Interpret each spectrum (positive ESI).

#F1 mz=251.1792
153.0696, int 0.02
167.0854, int 0.24 (C13H11+ (loss of C6H12))
179.0851, int 0.02
180.0923, int 0.03
181.1009, int 0.07 (C14H13+ (loss of C5H10))
193.1012, int 0.03 (C15H13+ (loss of C4H10))
194.1089, int 0.02
195.1169, int 0.03
208.1246, int 0.08 (C16H16+•)
209.1323, int 0.77 (C16H17+ (loss of C3H6))
210.1357, int 0.06
251.1793, int 1.00 (C19H23+ (precursor))
What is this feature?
Ion formula C19H23+; adduct and structure open. tR 4.5 min.

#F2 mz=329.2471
81.0704, int 0.17 (C6H9+)
83.0861, int 0.09 (C6H11+)
93.0704, int 0.11 (C7H9+)
95.0859, int 0.15 (C7H11+)
105.0701, int 0.11 (C8H9+)
107.0859, int 0.20 (C8H11+)
109.1014, int 0.18 (C8H13+)
119.0855, int 0.16 (C9H11+)
121.1014, int 0.22 (C9H13+)
131.0855, int 0.05 (C10H11+ (loss of C12H22O2))
133.1012, int 0.17 (C10H13+ (loss of C12H20O2))
135.1169, int 0.24 (C10H15+ (loss of C12H18O2))
145.1012, int 0.22 (C11H13+ (loss of C11H20O2))
147.1166, int 0.35 (C11H15+ (loss of C11H18O2))
149.1325, int 0.17 (C11H17+ (loss of C11H16O2))
159.1167, int 0.24 (C12H15+ (loss of C10H18O2))
161.1324, int 0.51 (C12H17+ (loss of C10H16O2))
163.1479, int 0.08 (C12H19+ (loss of C10H14O2))
173.1325, int 0.19 (C13H17+ (loss of C9H16O2))
175.1479, int 0.23 (C13H19+ (loss of C9H14O2))
185.1327, int 0.06 (C14H17+ (loss of C8H16O2))
187.1483, int 0.09 (C14H19+ (loss of C8H14O2))
193.1223, int 0.08 (C12H17O2+ (loss of C10H16))
199.1480, int 0.09 (C15H19+ (loss of C7H14O2))
201.1633, int 0.09 (C15H21+ (loss of C7H12O2))
219.1381, int 0.07 (C14H19O2+ (loss of C8H14))
233.1542, int 0.06 (C15H21O2+ (loss of C7H12))
247.1693, int 0.08 (C16H23O2+ (loss of C6H10))
253.1948, int 0.21 (C19H25+ (loss of C3H8O2))
255.2104, int 0.94 (C19H27+ (loss of C3H6O2))
256.2135, int 0.08
271.2050, int 0.07
283.2416, int 0.10 (C21H31+ (loss of CH2O2))
293.2258, int 0.12 (C22H29+ (loss of 2 H2O))
311.2364, int 0.33 (C22H31O+ (loss of H2O))
329.2469, int 1.00 (C22H33O2+ (precursor))
Which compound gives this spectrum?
Ion formula C22H33O2+; adduct and structure open. Likely class: Steroids and steroid derivatives. tR 4.5 min.

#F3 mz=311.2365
67.0549, int 0.03 (C5H7+)
81.0705, int 0.06 (C6H9+)
93.0702, int 0.04 (C7H9+)
95.0859, int 0.09 (C7H11+)
105.0701, int 0.03 (C8H9+)
107.0859, int 0.05 (C8H11+)
109.1014, int 0.07 (C8H13+)
119.0855, int 0.04 (C9H11+ (loss of C13H20O))
131.0854, int 0.04 (C10H11+ (loss of C12H20O))
133.1012, int 0.07 (C10H13+ (loss of C12H18O))
145.1009, int 0.09 (C11H13+ (loss of C11H18O))
147.1166, int 0.09 (C11H15+ (loss of C11H16O))
157.1010, int 0.05 (C12H13+ (loss of C10H18O))
159.1166, int 0.08 (C12H15+ (loss of C10H16O))
171.1165, int 0.03 (C13H15+ (loss of C9H16O))
173.1319, int 0.03 (C13H17+ (loss of C9H14O))
183.1169, int 0.03 (C14H15+ (loss of C8H16O))
185.1324, int 0.07 (C14H17+ (loss of C8H14O))
187.1474, int 0.08
195.1169, int 0.03 (C15H15+ (loss of C7H16O))
197.1329, int 0.06 (C15H17+ (loss of C7H14O))
199.1482, int 0.08 (C15H19+ (loss of C7H12O))
201.1638, int 0.13 (C15H21+ (loss of C7H10O))
203.1426, int 0.07 (C14H19O+ (loss of C8H12))
211.1481, int 0.04 (C16H19+ (loss of C6H12O))
217.1584, int 0.20 (C15H21O+ (loss of C7H10))
229.1581, int 0.04 (C16H21O+ (loss of C6H10))
237.1633, int 0.06 (C18H21+ (loss of C4H10O))
241.1949, int 0.15 (C18H25+ (loss of C4H6O))
251.1795, int 0.04 (C19H23+ (loss of C3H8O))
253.1948, int 0.44 (C19H25+ (loss of C3H6O))
254.1974, int 0.06
283.2419, int 0.05 (C21H31+ (loss of CO))
293.2261, int 0.29 (C22H29+ (loss of H2O))
294.2292, int 0.03
311.2365, int 1.00 (C22H31O+ (precursor))
Identity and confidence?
Ion formula C22H31O+; adduct and structure open. tR 4.5 min.

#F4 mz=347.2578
67.0550, int 0.16 (C5H7+)
81.0706, int 0.19 (C6H9+)
83.0860, int 0.11 (C6H11+)
93.0706, int 0.17 (C7H9+)
95.0859, int 0.28 (C7H11+)
105.0702, int 0.13 (C8H9+)
107.0856, int 0.28 (C8H11+)
109.1014, int 0.36 (C8H13+)
119.0857, int 0.21 (C9H11+)
121.1012, int 0.27 (C9H13+)
131.0857, int 0.11 (C10H11+)
133.1009, int 0.11 (C10H13+)
135.1165, int 0.48 (C10H15+)
145.1011, int 0.17 (C11H13+)
147.1169, int 0.36 (C11H15+)
149.1329, int 0.19 (C11H17+ (loss of C11H18O3))
161.1322, int 0.38 (C12H17+ (loss of C10H18O3))
173.1325, int 0.14 (C13H17+ (loss of C9H18O3))
175.1484, int 0.23 (C13H19+ (loss of C9H16O3))
177.0542, int 0.15 (C10H9O3+ (loss of C12H26))
219.1013, int 0.49 (C13H15O3+ (loss of C9H20))
226.2011, int 0.11
237.1635, int 0.13
255.2103, int 1.00 (C19H27+ (loss of C3H8O3))
273.1829, int 0.12
273.2198, int 0.10
283.1693, int 0.31
283.2417, int 0.16 (C21H31+ (loss of CH2O2 + H2O))
301.1795, int 0.56
305.1385, int 0.20
311.2368, int 0.24 (C22H31O+ (loss of 2 H2O))
316.1187, int 0.11
329.1735, int 0.20
329.2103, int 0.21
329.2463, int 0.86
330.2490, int 0.16
Identity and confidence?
Ion formula C22H35O3+; adduct and structure open. Likely class: Steroids and steroid derivatives. tR 4.5 min.

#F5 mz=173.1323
55.9757, int 0.01
67.0550, int 0.02 (C5H7+ (loss of C8H10))
67.0860, int 0.01
81.0705, int 0.02 (C6H9+ (loss of C7H8))
91.0546, int 0.03 (C7H7+ (loss of C6H10))
93.0703, int 0.01 (C7H9+ (loss of C6H8))
105.0701, int 0.03 (C8H9+ (loss of C5H8))
109.1013, int 0.01
117.0700, int 0.09 (C9H9+ (loss of C4H8))
119.0858, int 0.04 (C9H11+ (loss of C4H6))
119.9668, int 0.01
122.0193, int 0.02
129.0701, int 0.01
131.0856, int 0.32 (C10H11+ (loss of C3H6))
132.0888, int 0.02
143.0854, int 0.03 (C11H11+ (loss of C2H6))
144.0926, int 0.03
145.1011, int 0.19 (C11H13+ (loss of C2H4))
150.0143, int 0.04
155.0855, int 0.01
158.1090, int 0.10 (C12H14+•)
161.9386, int 0.01
171.1170, int 0.02
173.1325, int 1.00 (C13H17+ (precursor))
What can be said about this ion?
Ion formula C13H17+; adduct and structure open. tR 4.5 min.
Structure candidates, most likely first: 4,6,7-trimethyl-1,2,3,4-tetrahydronaphthalen-1-ol, Cc1cc2c(cc1C)C(O)CCC2C as [M+H-H2O]+ (0.05); 2,2,4,7-tetramethyl-1,3-dihydroinden-1-ol, Cc1ccc(C)c2c1CC(C)(C)C2O as [M+H-H2O]+ (0.04); 1,1,6-Trimethyl-1,2-dihydronaphthalene, Cc1ccc2c(c1)C=CCC2(C)C as [M+H]+ (0.03); something else (0.88)

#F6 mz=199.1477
56.9655, int 0.01
74.0970, int 0.06
81.0704, int 0.02 (C6H9+ (loss of C9H10))
91.0545, int 0.05 (C7H7+ (loss of C8H12))
93.0703, int 0.02 (C7H9+ (loss of C8H10))
105.0702, int 0.06 (C8H9+ (loss of C7H10))
117.0700, int 0.02 (C9H9+ (loss of C6H10))
119.0858, int 0.02 (C9H11+ (loss of C6H8))
129.0702, int 0.05 (C10H9+ (loss of C5H10))
131.0852, int 0.04 (C10H11+ (loss of C5H8))
143.0856, int 0.24 (C11H11+ (loss of C4H8))
145.1012, int 0.02 (C11H13+ (loss of C4H6))
155.0855, int 0.02 (C12H11+ (loss of C3H8))
157.1010, int 0.23 (C12H13+ (loss of C3H6))
169.1006, int 0.02 (C13H13+ (loss of C2H6))
171.1169, int 0.10 (C13H15+ (loss of C2H4))
181.1010, int 0.02
184.1236, int 0.03
199.1481, int 1.00 (C15H19+ (precursor))
Which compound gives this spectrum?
Ion formula C15H19+; adduct and structure open. tR 4.5 min.

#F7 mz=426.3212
55.0549, int 0.05 (C4H7+)
81.0705, int 0.12 (C6H9+)
83.0860, int 0.05 (C6H11+)
93.0703, int 0.06 (C7H9+)
95.0861, int 0.15 (C7H11+)
99.0444, int 0.06 (C5H7O2+)
101.0603, int 0.06 (C5H9O2+)
105.0700, int 0.07 (C8H9+)
107.0859, int 0.12 (C8H11+)
109.1015, int 0.13 (C8H13+)
119.0858, int 0.09 (C9H11+)
121.1011, int 0.09 (C9H13+)
131.0856, int 0.05 (C10H11+)
133.1011, int 0.13 (C10H13+)
135.1167, int 0.11 (C10H15+)
145.1005, int 0.13 (C11H13+)
147.1164, int 0.18 (C11H15+)
149.1327, int 0.09 (C11H17+)
157.1010, int 0.06 (C12H13+)
159.1168, int 0.28 (C12H15+)
161.1327, int 0.17 (C12H17+)
173.1329, int 0.14 (C13H17+)
175.1478, int 0.08 (C13H19+)
177.1270, int 0.08 (C12H17O+)
187.1472, int 0.09
199.1485, int 0.08 (C15H19+)
207.1380, int 0.05 (C13H19O2+)
213.1636, int 0.08 (C16H21+)
227.1792, int 0.08 (C17H23+ (loss of C7H21NO5))
241.1957, int 0.05
319.2420, int 0.09
337.2525, int 0.38 (C24H33O+ (loss of H11NO4))
338.2555, int 0.06
355.2630, int 1.00 (C24H35O2+ (loss of H9NO3))
356.2655, int 0.16
373.2729, int 0.35
What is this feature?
[M+NH4]+ of C24H40O5: cholic acid, CC(CCC(=O)O)C1CCC2C3C(O)CC4CC(O)CCC4(C)C3CC(O)C12C, or an isomer much like it. Likely class: Steroids and steroid derivatives. tR 4.6 min.
Structure candidates for C24H40O5 [M+NH4]+, most likely first: cholic acid, CC(CCC(=O)O)C1CCC2C3C(O)CC4CC(O)CCC4(C)C3CC(O)C12C (0.44); Muricholic acid, CC(CCC(=O)O)C1CCC2C3C(O)C(O)C4CC(O)CCC4(C)C3CCC12C (0.10); CC(CCC(=O)O)C1C(O)CC2C3C(O)CC4CCCCC4(C)C3CC(O)C21C (0.07); CC(CCC(=O)O)C1CC(O)C2C3CCC4CC(O)CCC4(C)C3C(O)CC12C (0.05); 1,3,12-Trihydroxycholan-24-oic acid, CC(CCC(=O)O)C1CCC2C3CCC4CC(O)CC(O)C4(C)C3CC(O)C12C (0.04); something else (0.30)

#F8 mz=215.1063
81.0704, int 0.02
91.0547, int 0.03
105.0702, int 1.00 (C8H9+ (loss of C6H6O2))
106.0735, int 0.03
109.0651, int 0.04
123.0442, int 0.04
137.0597, int 0.66 (C8H9O2+ (loss of C6H6))
138.0632, int 0.02
215.1063, int 0.16 (C14H15O2+ (precursor))
Annotation?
Ion formula C14H15O2+; adduct and structure open. Likely class: Stilbenes. tR 4.6 min.

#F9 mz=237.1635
55.0550, int 0.01 (C4H7+ (loss of C14H14))
56.9655, int 0.04
67.0550, int 0.03 (C5H7+ (loss of C13H14))
69.0705, int 0.02 (C5H9+ (loss of C13H12))
75.8820, int 0.02
76.9659, int 0.02
81.0704, int 0.05 (C6H9+ (loss of C12H12))
93.0707, int 0.03 (C7H9+ (loss of C11H12))
95.0862, int 0.06 (C7H11+ (loss of C11H10))
97.0650, int 0.02
105.0705, int 0.02 (C8H9+ (loss of C10H12))
109.1016, int 0.03 (C8H13+ (loss of C10H8))
121.1015, int 0.02 (C9H13+ (loss of C9H8))
145.1032, int 0.02
159.1170, int 0.03 (C12H15+ (loss of C6H6))
167.0850, int 0.02 (C13H11+ (loss of C5H10))
177.1275, int 0.05
179.0852, int 0.03 (C14H11+ (loss of C4H10))
179.1020, int 0.02
181.1011, int 0.36 (C14H13+ (loss of C4H8))
193.1012, int 0.02 (C15H13+ (loss of C3H8))
195.1160, int 0.10
207.1166, int 0.03 (C16H15+ (loss of C2H6))
208.1245, int 0.05 (C16H16+•)
209.1335, int 0.03 (C16H17+ (loss of C2H4))
219.1378, int 0.04
221.1329, int 0.23 (C17H17+ (loss of CH4))
222.1384, int 0.14
223.1475, int 0.02 (C17H19+ (loss of CH2))
237.1645, int 1.00 (C18H21+ (precursor))
Identity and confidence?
Ion formula C18H21+; adduct and structure open. tR 4.6 min.

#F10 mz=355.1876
81.0704, int 0.02
95.0859, int 0.02
105.0703, int 0.02
107.0857, int 0.02
109.1017, int 0.02
121.1014, int 0.02
131.0858, int 0.02
133.1012, int 0.03
135.1171, int 0.02
145.1011, int 0.03
147.1166, int 0.03
159.1168, int 0.06 (C12H15+ (loss of C8H13NaO4))
161.1325, int 0.04 (C12H17+ (loss of C8H11NaO4))
173.1325, int 0.03
185.1321, int 0.02
187.1474, int 0.02
199.1481, int 0.03
213.1642, int 0.03
337.1772, int 0.86 (C20H26NaO3+ (loss of H2O))
337.2516, int 0.03
338.1804, int 0.08
355.1878, int 1.00 (C20H28NaO4+ (precursor))
What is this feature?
C20H28NaO4+; most likely C20H28O4 as [M+Na]+. No structure assigned. Likely class: Prenol lipids. tR 4.6 min.

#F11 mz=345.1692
107.0859, int 0.03
157.1011, int 0.07 (C12H13+ (loss of C8H12O5))
177.0546, int 0.08 (C10H9O3+ (loss of C10H16O2))
217.0858, int 1.00 (C13H13O3+ (loss of C7H12O2))
218.0891, int 0.06
229.0858, int 0.08 (C14H13O3+ (loss of C6H12O2))
243.1015, int 0.07 (C15H15O3+ (loss of C5H10O2))
253.1584, int 0.09 (C18H21O+ (loss of C2H4O4))
281.1537, int 0.03
299.1640, int 0.14 (C19H23O3+ (loss of CH2O2))
345.1694, int 0.41 (C20H25O5+ (precursor))
What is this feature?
Ion formula C20H25O5+; adduct and structure open. Likely class: Prenol lipids. tR 4.6 min.

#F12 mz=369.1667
81.0703, int 0.01
95.0859, int 0.02
107.0860, int 0.02
121.1012, int 0.02
133.1014, int 0.01
147.1173, int 0.02
157.1013, int 0.02
173.0961, int 0.02
209.1319, int 0.02
333.2226, int 0.02
351.1566, int 0.67 (C20H24NaO4+ (loss of H2O))
351.2306, int 0.05
352.1602, int 0.08
369.1671, int 1.00 (C20H26NaO5+ (precursor))
Annotation?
Ion formula C20H26NaO5+; adduct and structure open. tR 4.6 min.

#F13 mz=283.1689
81.0706, int 0.04 (C6H9+)
95.0860, int 0.05 (C7H11+ (loss of C12H12O2))
105.0703, int 0.02
107.0495, int 1.00 (C7H7O+ (loss of C12H16O))
107.0859, int 0.02
108.0527, int 0.03
109.1015, int 0.02
121.0652, int 0.03
121.1011, int 0.03
131.0857, int 0.04
133.0650, int 0.09 (C9H9O+ (loss of C10H14O))
133.1014, int 0.03
143.0857, int 0.03
147.0805, int 0.07 (C10H11O+ (loss of C9H12O))
155.0856, int 0.02
157.1017, int 0.03
159.1167, int 0.03
169.1010, int 0.03
173.1324, int 0.03
181.1012, int 0.10 (C14H13+ (loss of C5H10O2))
187.1481, int 0.02
189.0916, int 0.04
189.1272, int 0.07 (C13H17O+ (loss of C6H6O))
195.1169, int 0.06 (C15H15+ (loss of C4H8O2))
201.1643, int 0.02
203.1068, int 0.04 (C13H15O2+ (loss of C6H8))
213.0911, int 0.03
222.1402, int 0.02
227.1067, int 0.17 (C15H15O2+ (loss of C4H8))
227.1792, int 0.02
237.1638, int 0.43 (C18H21+ (loss of CH2O2))
238.1674, int 0.05
241.1219, int 0.04
283.1695, int 0.35 (C19H23O2+ (precursor))
Annotation?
Tentative composition C19H23O2+. tR 4.6 min.

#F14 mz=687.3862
337.1769, int 0.33 (C20H26NaO3+)
338.1812, int 0.04
355.1877, int 1.00 (C20H28NaO4+)
356.1907, int 0.10
What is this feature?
Ion formula C40H56NaO8+; adduct and structure open. tR 4.6 min.

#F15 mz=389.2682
81.0705, int 0.17 (C6H9+)
93.0704, int 0.09 (C7H9+)
95.0860, int 0.19 (C7H11+)
105.0704, int 0.10 (C8H9+)
107.0856, int 0.18 (C8H11+)
109.1015, int 0.10 (C8H13+)
119.0859, int 0.10 (C9H11+)
121.1014, int 0.11 (C9H13+)
133.1010, int 0.16 (C10H13+)
145.1015, int 0.16 (C11H13+)
147.1175, int 0.07 (C11H15+)
157.1007, int 0.10 (C12H13+)
159.1171, int 0.15 (C12H15+)
163.1120, int 0.09 (C11H15O+)
171.1165, int 0.10 (C13H15+)
175.1116, int 0.12 (C12H15O+)
177.1277, int 0.08 (C12H17O+)
197.1329, int 0.14 (C15H17+ (loss of C9H20O4))
199.1482, int 0.13 (C15H19+ (loss of C9H18O4))
211.1479, int 0.15 (C16H19+ (loss of C8H18O4))
215.1431, int 0.07 (C15H19O+ (loss of C9H18O3))
225.1636, int 0.08 (C17H21+ (loss of C7H16O4))
227.1424, int 0.08 (C16H19O+ (loss of C8H18O3))
229.1591, int 0.09 (C16H21O+ (loss of C8H16O3))
243.1374, int 0.10 (C16H19O2+ (loss of C8H18O2))
245.1539, int 0.08 (C16H21O2+ (loss of C8H16O2))
247.1681, int 0.08
271.1709, int 0.08
307.2424, int 0.12 (C23H31+ (loss of CH6O4))
317.2272, int 0.15 (C24H29+ (loss of H8O4))
325.2518, int 0.07
335.2367, int 0.40 (C24H31O+ (loss of 3 H2O))
353.2470, int 1.00 (C24H33O2+ (loss of 2 H2O))
354.2486, int 0.12
371.2577, int 0.94 (C24H35O3+ (loss of H2O))
389.2690, int 0.78 (C24H37O4+ (precursor))
Which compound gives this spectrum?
Ion formula C24H37O4+; adduct and structure open. Likely class: Steroids and steroid derivatives. tR 4.6 min.

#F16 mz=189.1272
56.9654, int 0.03
58.9827, int 0.01
79.0545, int 0.02 (C6H7+ (loss of C7H10O))
81.0706, int 0.03 (C6H9+ (loss of C7H8O))
91.0546, int 0.02 (C7H7+ (loss of C6H10O))
95.0855, int 0.04 (C7H11+ (loss of C6H6O))
97.1019, int 0.02 (C7H13+ (loss of C6H4O))
105.0700, int 0.02 (C8H9+ (loss of C5H8O))
114.0451, int 0.02
119.0856, int 0.05 (C9H11+ (loss of C4H6O))
121.0648, int 0.07 (C8H9O+ (loss of C5H8))
129.0699, int 0.03 (C10H9+ (loss of C3H8O))
131.0855, int 0.02 (C10H11+ (loss of C3H6O))
133.0652, int 0.10 (C9H9O+ (loss of C4H8))
133.1013, int 0.04 (C10H13+ (loss of C3H4O))
137.9428, int 0.02
143.0855, int 0.09 (C11H11+ (loss of C2H6O))
145.1007, int 0.03 (C11H13+ (loss of C2H4O))
147.0803, int 0.13 (C10H11O+ (loss of C3H6))
147.1170, int 0.05 (C11H15+ (loss of C2H2O))
148.0870, int 0.03
161.0959, int 0.03 (C11H13O+ (loss of C2H4))
161.1326, int 0.03 (C12H17+ (loss of CO))
163.7972, int 0.02
171.1166, int 0.06 (C13H15+ (loss of H2O))
174.1033, int 0.04 (C12H14O+•)
189.1273, int 1.00 (C13H17O+ (precursor))
Annotation?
Ion formula C13H17O+; adduct and structure open. tR 4.6 min.

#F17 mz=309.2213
67.0548, int 0.05 (C5H7+)
69.0707, int 0.07 (C5H9+)
81.0705, int 0.13 (C6H9+)
91.0554, int 0.08
93.0702, int 0.11 (C7H9+)
95.0858, int 0.15 (C7H11+)
105.0700, int 0.12 (C8H9+)
107.0858, int 0.10 (C8H11+)
109.0653, int 0.06 (C7H9O+)
109.1012, int 0.06 (C8H13+)
121.1010, int 0.10 (C9H13+ (loss of C13H16O))
131.0852, int 0.08 (C10H11+ (loss of C12H18O))
145.1020, int 0.07 (C11H13+ (loss of C11H16O))
149.1326, int 0.07 (C11H17+ (loss of C11H12O))
157.1018, int 0.06 (C12H13+ (loss of C10H16O))
159.1166, int 0.12 (C12H15+ (loss of C10H14O))
161.1322, int 0.07 (C12H17+ (loss of C10H12O))
171.1162, int 0.07 (C13H15+ (loss of C9H14O))
173.1327, int 0.09 (C13H17+ (loss of C9H12O))
177.1279, int 0.07 (C12H17O+ (loss of C10H12))
185.1328, int 0.07 (C14H17+ (loss of C8H12O))
187.1480, int 0.07 (C14H19+ (loss of C8H10O))
199.1483, int 0.11 (C15H19+ (loss of C7H10O))
209.1323, int 0.06 (C16H17+ (loss of C6H12O))
211.1488, int 0.12 (C16H19+ (loss of C6H10O))
213.1633, int 0.10 (C16H21+ (loss of C6H8O))
235.1488, int 0.08 (C18H19+ (loss of C4H10O))
237.1630, int 0.07
245.1890, int 0.06
249.1637, int 0.05 (C19H21+ (loss of C3H8O))
251.1797, int 0.26 (C19H23+ (loss of C3H6O))
255.1735, int 0.06
273.1848, int 0.13
281.2262, int 0.10 (C21H29+ (loss of CO))
291.2105, int 0.15 (C22H27+ (loss of H2O))
309.2203, int 1.00 (C22H29O+ (precursor))
Annotation?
Ion formula C22H29O+; adduct and structure open. tR 4.7 min.

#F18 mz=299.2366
81.0705, int 0.13 (C6H9+)
83.0861, int 0.08 (C6H11+)
93.0704, int 0.10 (C7H9+)
95.0860, int 0.20 (C7H11+)
105.0703, int 0.09 (C8H9+ (loss of C13H22O))
107.0860, int 0.23 (C8H11+ (loss of C13H20O))
109.1013, int 0.12 (C8H13+ (loss of C13H18O))
121.1015, int 0.29 (C9H13+ (loss of C12H18O))
123.1170, int 0.11 (C9H15+ (loss of C12H16O))
131.0857, int 0.16 (C10H11+ (loss of C11H20O))
133.1011, int 0.15 (C10H13+ (loss of C11H18O))
135.1170, int 0.09 (C10H15+ (loss of C11H16O))
143.0857, int 0.10 (C11H11+ (loss of C10H20O))
145.1012, int 0.16 (C11H13+ (loss of C10H18O))
147.1166, int 0.16 (C11H15+ (loss of C10H16O))
149.1326, int 0.09 (C11H17+ (loss of C10H14O))
159.1170, int 0.27 (C12H15+ (loss of C9H16O))
169.1011, int 0.07 (C13H13+ (loss of C8H18O))
171.1170, int 0.20 (C13H15+ (loss of C8H16O))
173.1316, int 0.16
175.1123, int 0.07 (C12H15O+ (loss of C9H16))
175.1478, int 0.12 (C13H19+ (loss of C8H12O))
177.1275, int 0.07 (C12H17O+ (loss of C9H14))
183.1171, int 0.10 (C14H15+ (loss of C7H16O))
185.1321, int 0.13 (C14H17+ (loss of C7H14O))
187.1483, int 0.07 (C14H19+ (loss of C7H12O))
189.1642, int 0.10 (C14H21+ (loss of C7H10O))
197.1318, int 0.17 (C15H17+ (loss of C6H14O))
199.1477, int 0.08 (C15H19+ (loss of C6H12O))
211.1480, int 0.19 (C16H19+ (loss of C5H12O))
225.1640, int 0.21 (C17H21+ (loss of C4H10O))
241.1946, int 0.13 (C18H25+ (loss of C3H6O))
253.1948, int 0.56 (C19H25+ (loss of C2H6O))
254.1991, int 0.09
281.2263, int 0.45 (C21H29+ (loss of H2O))
299.2367, int 1.00 (C21H31O+ (precursor))
Which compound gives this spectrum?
Ion formula C21H31O+; adduct and structure open. Likely class: Steroids and steroid derivatives. tR 4.7 min.

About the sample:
Source: Rattus norvegicus
MS platform: Q Exactive
Extract: methanol-water methanol-water (1:1)
Treatment: control diet
Material: feces
Method: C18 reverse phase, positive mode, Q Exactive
Latitude and longitude as deposited: 42.06 N, 87.67 W
Time: time point 2
Strain: Sprague Dawley
Study: ONR Primary - Stool and Plasma
Accession: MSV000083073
